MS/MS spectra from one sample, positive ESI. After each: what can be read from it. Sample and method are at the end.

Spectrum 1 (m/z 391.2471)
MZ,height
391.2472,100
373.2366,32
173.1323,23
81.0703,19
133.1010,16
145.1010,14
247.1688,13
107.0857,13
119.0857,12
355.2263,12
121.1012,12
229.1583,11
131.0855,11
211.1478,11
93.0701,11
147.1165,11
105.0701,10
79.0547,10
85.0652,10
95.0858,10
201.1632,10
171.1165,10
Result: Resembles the [M+H]+ spectrum of Alfaxalone (CC(=O)C1CCC2C3CCC4CC(O)CCC4(C)C3C(=O)CC12C, m/z 333.2424); the precursor differs by +C2H2O2. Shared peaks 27, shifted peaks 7. Ion C23H35O5+, neutral C23H34O5. The link is tentative. Collision energy 25.
Peaks: 79.0547 C6H7+ | 81.0703 C6H9+ | 85.0652 C5H9O+ | 93.0701 C7H9+ | 95.0858 C7H11+ | 105.0701 C8H9+ | 107.0857 C8H11+ | 119.0857 C9H11+ | 121.1012 C9H13+ | 131.0855 C10H11+ | 133.1010 C10H13+ | 145.1010 C11H13+ | 147.1165 C11H15+ | 171.1165 C13H15+ | 173.1323 C13H17+ | 211.1478 C16H19+ | 229.1583 C16H21O+ | 355.2263 C23H31O3+ (2 H2O lost) | 373.2366 C23H33O4+ (H2O lost) | 391.2472 C23H35O5+ (precursor)

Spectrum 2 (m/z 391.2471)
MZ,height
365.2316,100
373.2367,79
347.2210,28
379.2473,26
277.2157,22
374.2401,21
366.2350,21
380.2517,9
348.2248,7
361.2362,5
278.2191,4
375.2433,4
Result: Tentative composition C23H35O5+. (p = 0.70).
Peaks: 277.2157 C18H29O2+ | 347.2210 C21H31O4+ (C2H4O lost) | 365.2316 C21H33O5+ (C2H2 lost) | 373.2367 C23H33O4+ (H2O lost)

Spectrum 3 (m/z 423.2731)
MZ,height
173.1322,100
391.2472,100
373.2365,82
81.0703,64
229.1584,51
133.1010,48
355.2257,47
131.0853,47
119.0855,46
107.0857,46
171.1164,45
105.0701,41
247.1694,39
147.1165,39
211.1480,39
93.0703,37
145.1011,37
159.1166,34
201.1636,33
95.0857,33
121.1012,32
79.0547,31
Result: Ion formula C24H39O6+; adduct and structure open. (p = 0.97). Collision energy 25.
Peaks: 79.0547 C6H7+ | 81.0703 C6H9+ | 93.0703 C7H9+ | 95.0857 C7H11+ | 105.0701 C8H9+ | 107.0857 C8H11+ | 119.0855 C9H11+ | 121.1012 C9H13+ | 131.0853 C10H11+ | 133.1010 C10H13+ | 145.1011 C11H13+ | 147.1165 C11H15+ | 159.1166 C12H15+ | 171.1164 C13H15+ | 173.1322 C13H17+ | 201.1636 C15H21+ | 211.1480 C16H19+ | 229.1584 C16H21O+ | 247.1694 C16H23O2+ | 373.2365 C23H33O4+ (CH6O2 lost) | 391.2472 C23H35O5+ (CH4O lost)

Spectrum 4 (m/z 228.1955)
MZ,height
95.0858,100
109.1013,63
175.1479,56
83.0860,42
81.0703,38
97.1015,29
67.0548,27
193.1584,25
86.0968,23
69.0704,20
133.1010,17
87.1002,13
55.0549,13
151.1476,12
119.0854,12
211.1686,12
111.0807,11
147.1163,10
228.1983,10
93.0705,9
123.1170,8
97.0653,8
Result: Ion formula C13H26NO2+; adduct and structure open. (p = 1.00). Collision energy 25.
Peaks: 55.0549 C4H7+ | 67.0548 C5H7+ | 69.0704 C5H9+ | 81.0703 C6H9+ | 83.0860 C6H11+ | 86.0968 C5H12N+ | 93.0705 C7H9+ | 95.0858 C7H11+ | 97.0653 C6H9O+ | 97.1015 C7H13+ | 109.1013 C8H13+ | 111.0807 C7H11O+ | 119.0854 C9H11+ | 123.1170 C9H15+ | 133.1010 C10H13+ (C3H13NO2 lost) | 147.1163 C11H15+ (C2H11NO2 lost) | 151.1476 C11H19+ (C2H7NO2 lost) | 175.1479 C13H19+ (2 H2O + NH3 lost) | 193.1584 C13H21O+ (H2O + NH3 lost) | 211.1686 C13H23O2+ (NH3 lost) | 228.1983 C13H26NO2+ (precursor)

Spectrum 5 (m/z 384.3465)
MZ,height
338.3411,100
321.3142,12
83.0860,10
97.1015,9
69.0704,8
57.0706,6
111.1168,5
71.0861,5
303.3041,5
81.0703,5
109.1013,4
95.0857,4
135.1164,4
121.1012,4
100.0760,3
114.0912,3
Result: Ion formula C23H46NO3+; adduct and structure open. (p = 1.00). Collision energy 25.
Peaks: 57.0706 C4H9+ | 69.0704 C5H9+ | 71.0861 C5H11+ | 81.0703 C6H9+ | 83.0860 C6H11+ | 97.1015 C7H13+ | 111.1168 C8H15+ | 303.3041 C22H39+ (CH7NO3 lost) | 338.3411 C22H44NO+ (CH2O2 lost)
